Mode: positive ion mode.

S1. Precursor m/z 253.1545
58.066 14 C3H8N+
70.065 64 C4H8N+
71.069 2
87.044 4
88.076 12 C4H10NO+
107.049 16 C7H7O+
120.081 2
139.050 4
142.048 2
162.092 5 C10H12NO+
163.097 2
190.087 3
206.118 100 C12H16NO2+
207.121 14
235.144 79 C13H19N2O2+
236.129 9 C13H18NO3+
236.147 13
253.154 18 precursor
Which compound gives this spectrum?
C13H21N2O3+; most likely C13H20N2O3 as [M+H]+. No structure assigned. Confidence 0.85. Observed at 0.6 min.
Candidates for C13H20N2O3 [M+H]+, with the chance of each: NCCC(O)CNC(=O)CCc1ccc(O)cc1 (in silico) 0.16; 3-ethyl-6-[(4-hydroxyphenyl)methyl]piperazine-2,5-diol, CCC1NC(O)C(Cc2ccc(O)cc2)NC1O 0.06; not listed 0.78

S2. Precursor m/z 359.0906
70.065 21 C4H8N+
84.081 3
85.028 3
86.096 5 C5H12N+
116.071 100 C5H10NO2+
117.074 4
127.039 2
129.102 6 C6H13N2O+
136.076 17 C8H10NO+
145.050 2
185.165 2
197.129 2
216.032 11 C8H10NO4S+
359.090 5 precursor
Annotation?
C14H19N2O7S+; most likely C14H18N2O7S as [M+H]+. No structure assigned. Class: Carboxylic acids and derivatives. Confidence 1.00. Observed at 0.6 min.
Candidates for C14H18N2O7S [M+H]+, with the chance of each: NC(Cc1ccc(OS(=O)(=O)O)cc1)C(=O)N1CCCC1C(=O)O (in silico) 0.21; not listed 0.79

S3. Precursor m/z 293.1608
69.045 2
85.076 2
86.060 4
107.049 4
109.076 2
110.071 17 C5H8N3+
127.098 13 C5H11N4+
215.118 16 C13H15N2O+
257.140 36 C14H17N4O+
258.143 5
275.150 100 C14H19N4O2+
276.154 15
293.161 2 precursor
Identity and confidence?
Level 4: C14H20N4O3 | [M+H]+. Observed at 0.7 min.

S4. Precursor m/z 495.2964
56.050 9 C3H6N+
58.066 9 C3H8N+
72.081 12 C4H10N+
84.081 30 C5H10N+
98.096 19 C6H12N+
100.076 43 C5H10NO+
112.112 46 C7H14N+
129.139 13 C7H17N2+
155.118 34 C8H15N2O+
185.081 12 C9H13O4+
213.091 10 C14H13O2+
225.091 15 C15H13O2+
253.085 9 C16H13O3+
271.096 13 C16H15O4+
452.254 10 C26H34N3O4+
466.269 19 C27H36N3O4+
478.270 8 C28H36N3O4+
495.296 100 precursor
What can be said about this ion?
C28H39N4O4+; most likely C28H38N4O4 as [M+H]+. No structure assigned. Confidence 0.94. Observed at 2.4 min.
Candidates for C28H38N4O4 [M+H]+, with the chance of each: O=C1CC2NCCCNCCCCN(CCCN1)C(=O)CCc1ccc(O)c(c1)Oc1ccc2cc1 (in silico) 0.17; O=C1CC2NCCCNCCCCN(CCCN1)C(=O)C(Cc1ccc(O)cc1)c1cc2ccc1O (in silico) 0.03; not listed 0.80

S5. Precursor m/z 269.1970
70.065 100 C4H8N+
71.069 4
99.044 3
109.065 4
112.087 63 C5H10N3+
113.090 4
123.081 2
137.060 9 C8H9O2+
252.170 6 C13H22N3O2+
269.197 19 precursor
Best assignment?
Ion formula probably C13H25N4O2+. Confidence 0.71. Observed at 2.5 min.

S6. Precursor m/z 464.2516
70.065 4 C4H8N+
71.086 6 C5H11+
72.081 4 C4H10N+
85.028 3 C4H5O2+
86.096 6 C5H12N+
97.029 2 C5H5O2+
99.080 6 C6H11O+
101.051 2
117.091 20 C6H13O2+
120.081 6 C8H10N+
127.076 3 C7H11O2+
164.207 3
221.075 4
249.076 3
315.878 2
363.714 2
464.252 100 precursor
Which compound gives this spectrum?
C25H35N3NaO4+; most likely C25H35N3O4 as [M+Na]+. No structure assigned. This ion alone may not settle the call. Confidence 0.91. Observed at 2.6 min.

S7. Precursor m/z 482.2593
69.034 8 C4H5O+
71.049 4 C4H7O+
81.070 4
85.028 5 C4H5O2+
87.044 9 C4H7O2+
93.070 4 C7H9+
95.086 2
97.028 14 C5H5O2+
104.107 3
107.086 3
115.039 24 C5H7O3+
127.039 3
133.050 14 C5H9O4+
135.117 17 C10H15+
145.050 3
153.128 100 C10H17O+
154.131 10
184.074 4
What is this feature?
C21H40NO11+; most likely C21H36O11 as [M+NH4]+. No structure assigned. Confidence 0.98. Observed at 2.8 min.
Candidates for C21H36O11 [M+NH4]+, with the chance of each: C=CC1(C)CCC(C(C)(C)OC2OC(COC3OCC(O)(CO)C3O)C(O)C(O)C2O)O1 0.13; CC1(C)C2CCC(O)(COC3OC(COC4OCC(O)(CO)C4O)C(O)C(O)C3O)C1C2 0.04; CC1(C)OC2(C)CCC1CC2OC1OC(COC2OCC(O)(CO)C2O)C(O)C(O)C1O 0.04; Linalool oxide D 3-[apiosyl-(1->6)-glucoside], C=CC1(C)CCC(OC2OC(COC3OCC(O)(CO)C3O)C(O)C(O)C2O)C(C)(C)O1 0.04; not listed 0.75
